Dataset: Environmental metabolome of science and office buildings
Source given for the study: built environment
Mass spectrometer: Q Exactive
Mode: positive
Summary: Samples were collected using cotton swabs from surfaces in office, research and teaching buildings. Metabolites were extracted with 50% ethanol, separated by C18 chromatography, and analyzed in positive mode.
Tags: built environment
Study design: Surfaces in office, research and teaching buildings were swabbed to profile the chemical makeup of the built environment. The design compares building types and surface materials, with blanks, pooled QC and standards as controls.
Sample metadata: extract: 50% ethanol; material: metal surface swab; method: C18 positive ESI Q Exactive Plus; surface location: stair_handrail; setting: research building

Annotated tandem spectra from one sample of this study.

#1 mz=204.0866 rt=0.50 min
140.070=100 (C7H10NO2+ loss of CH2O2 + H2O); 158.081=71 (C7H12NO3+ loss of CH2O2); 168.065=67 (C8H10NO3+ loss of 2 H2O); 186.076=64 (C8H12NO4+ loss of H2O); 111.044=51 (C6H7O2+ loss of C2H7NO3); 101.060=48 (C5H9O2+); 129.054=45 (C6H9O3+ loss of C2H5NO2); 144.102=35; 86.060=35 (C4H8NO+); 112.076=28 (C6H10NO+ loss of C2H4O4); 158.117=21; 147.065=18 (C6H11O4+ loss of C2H3NO); 76.039=17 (C2H6NO2+); 83.049=16 (C5H7O+); 87.044=13 (C4H7O2+); 55.054=13 (C4H7+); 128.071=11 (C6H10NO2+ loss of C2H4O3); 171.062=10; 142.086=9 (C7H12NO2+ loss of CH2O3); 98.060=9 (C5H8NO+); 90.055=9 (C3H8NO2+); 186.111=9
Assignment: C8H14NO5+; most likely C8H13NO5 as [M+H]+. No structure assigned. Likely class: Carboxylic acids and derivatives. Confidence 0.98.

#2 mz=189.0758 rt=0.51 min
87.044=100 (C4H7O2+); 115.039=88 (C5H7O3+ loss of C3H6O2); 189.075=49 (C8H13O5+ (precursor)); 57.034=26 (C3H5O+); 128.070=23; 61.040=15; 133.049=10 (C5H9O4+ loss of C3H4O); 121.966=8; 101.060=6 (C5H9O2+ loss of C3H4O3); 143.070=6 (C7H11O3+ loss of CH2O2); 111.044=6 (C6H7O2+ loss of C2H6O3); 129.055=6 (C6H9O3+ loss of C2H4O2); 171.065=5 (C8H11O4+ loss of H2O); 172.097=5; 100.076=5; 154.086=4; 86.096=4; 99.044=3; 144.102=3; 125.060=3
Assignment: The ion is C8H13O5+. Confidence 0.97.

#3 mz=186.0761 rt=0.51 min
140.070=100 (C7H10NO2+ loss of CH2O2); 158.081=43 (C7H12NO3+ loss of CO); 112.076=39 (C6H10NO+ loss of C2H2O3); 168.065=27 (C8H10NO3+ loss of H2O); 125.060=22 (C7H9O2+ loss of CH3NO2); 186.075=21 (C8H12NO4+ (precursor)); 153.054=17; 111.044=15 (C6H7O2+ loss of C2H5NO2); 126.091=14; 129.054=14 (C6H9O3+ loss of C2H3NO); 141.054=13 (C7H9O3+ loss of CH3NO); 123.080=13; 98.060=13 (C5H8NO+ loss of C3H4O3); 151.075=11; 81.070=11 (C6H9+); 76.039=10 (C2H6NO2+); 147.065=10 (C6H11O4+ loss of C2HN); 142.086=10 (C7H12NO2+ loss of CO2); 85.028=9 (C4H5O2+); 97.065=8 (C6H9O+ loss of C2H3NO3); 83.049=8 (C5H7O+); 139.075=8
Assignment: The ion is C8H12NO4+. Confidence 0.99. Co-elutes with 1, which gives this ion as a fragment: possibly formed in the source.

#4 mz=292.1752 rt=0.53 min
173.081=100 (C8H13O4+); 292.176=34 (C13H26NO6+ (precursor)); 111.044=10 (C6H7O2+); 155.070=9 (C8H11O3+); 232.118=7 (C10H18NO5+ loss of C3H8O); 129.055=6 (C6H9O3+); 246.133=6 (C11H20NO5+ loss of C2H6O); 174.084=6; 274.147=5; 101.060=5 (C5H9O2+); 120.102=4 (C5H14NO2+); 139.039=4; 169.086=3
Assignment: The ion is C13H26NO6+. Confidence 0.94.

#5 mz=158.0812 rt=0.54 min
113.060=100 (C6H9O2+ loss of CH3NO); 112.076=87 (C6H10NO+ loss of CH2O2); 97.065=78 (C6H9O+ loss of CH3NO2); 98.060=68 (C5H8NO+ loss of C2H4O2); 158.081=65 (C7H12NO3+ (precursor)); 70.065=64 (C4H8N+ loss of C3H4O3); 71.049=55 (C4H7O+ loss of C3H5NO2); 140.070=47 (C7H10NO2+ loss of H2O); 125.002=37; 123.044=36 (C7H7O2+ loss of H2O + NH3); 99.044=34 (C5H7O2+ loss of C2H5NO); 95.049=24 (C6H7O+ loss of CH5NO2); 141.091=24; 111.044=24 (C6H7O2+ loss of CH5NO); 139.075=23; 111.080=22; 141.055=22 (C7H9O3+ loss of NH3); 95.085=21; 113.071=21; 126.044=20; 69.070=19 (C5H9+ loss of C2H3NO3); 116.070=17 (C5H10NO2+ loss of C2H2O)
Assignment: The ion is C7H12NO3+. Confidence 0.99. May be an in-source fragment of 1.

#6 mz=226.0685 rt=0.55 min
226.069=100 (C8H13NNaO5+ (precursor)); 103.039=48 (C4H7O3+); 163.096=46; 87.044=33 (C4H7O2+); 191.092=28; 89.060=24 (C4H9O2+); 209.103=22; 167.070=18; 180.065=17; 208.060=13; 70.065=12 (C4H8N+); 85.065=11 (C5H9O+); 84.044=11 (C4H6NO+); 99.044=10 (C5H7O2+); 116.071=10 (C5H10NO2+); 100.112=10; 59.049=9 (C3H7O+); 133.086=8 (C6H13O3+ loss of C2NNaO2); 207.077=8; 195.123=8; 125.060=7 (C7H9O2+); 77.060=7 (C3H9O2+)
Assignment: The ion is C8H13NNaO5+. This ion alone may not settle the call. Confidence 0.94.

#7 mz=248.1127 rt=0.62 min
212.092=100 (C10H14NO4+ loss of 2 H2O); 230.102=80 (C10H16NO5+ loss of H2O); 184.096=47 (C9H14NO3+ loss of CH2O2 + H2O); 120.065=46 (C4H10NO3+); 143.070=36 (C7H11O3+); 215.088=35; 166.086=33 (C9H12NO2+ loss of CH6O4); 102.055=31 (C4H8NO2+); 137.060=30 (C8H9O2+); 111.044=28 (C6H7O2+); 124.087=28; 106.050=26 (C3H8NO3+); 60.045=25 (C2H6NO+); 101.060=22 (C5H9O2+); 204.081=21; 74.060=21 (C3H8NO+); 125.060=18 (C7H9O2+); 61.040=17; 129.054=15 (C6H9O3+); 109.065=14 (C7H9O+); 202.108=14 (C9H16NO4+ loss of CH2O2); 88.039=14 (C3H6NO2+)
Assignment: C10H18NO6+; most likely C10H17NO6 as [M+H]+. No structure assigned. Confidence 0.98.

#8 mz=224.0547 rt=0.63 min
149.023=100 (C8H5O3+ loss of C2H5NO2); 76.039=59 (C2H6NO2+); 160.039=51 (C9H6NO2+ loss of CH2O2 + H2O); 159.969=38; 141.958=23; 113.964=22; 178.086=17; 165.054=13 (C9H9O3+ loss of CHNO2); 131.974=12; 101.060=11; 91.054=11 (C7H7+); 203.023=11; 206.079=10; 111.044=9 (C6H7O2+); 200.972=9; 120.081=8; 129.054=8; 92.058=7; 95.049=6 (C6H7O+); 155.975=6; 73.028=6 (C3H5O2+); 221.033=6
Assignment: C10H10NO5+; most likely C10H9NO5 as [M+H]+. No structure assigned. Likely class: Carboxylic acids and derivatives. Confidence 0.98.
Candidates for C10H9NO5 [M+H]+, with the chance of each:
2-(carboxymethylcarbamoyl)benzoic acid, O=C(O)CNC(=O)c1ccccc1C(=O)O: 0.49
2-(1,1-dihydroxy-3-oxoisoindol-2-yl)acetic acid, O=C(O)CN1C(=O)c2ccccc2C1(O)O: 0.03
something else: 0.48
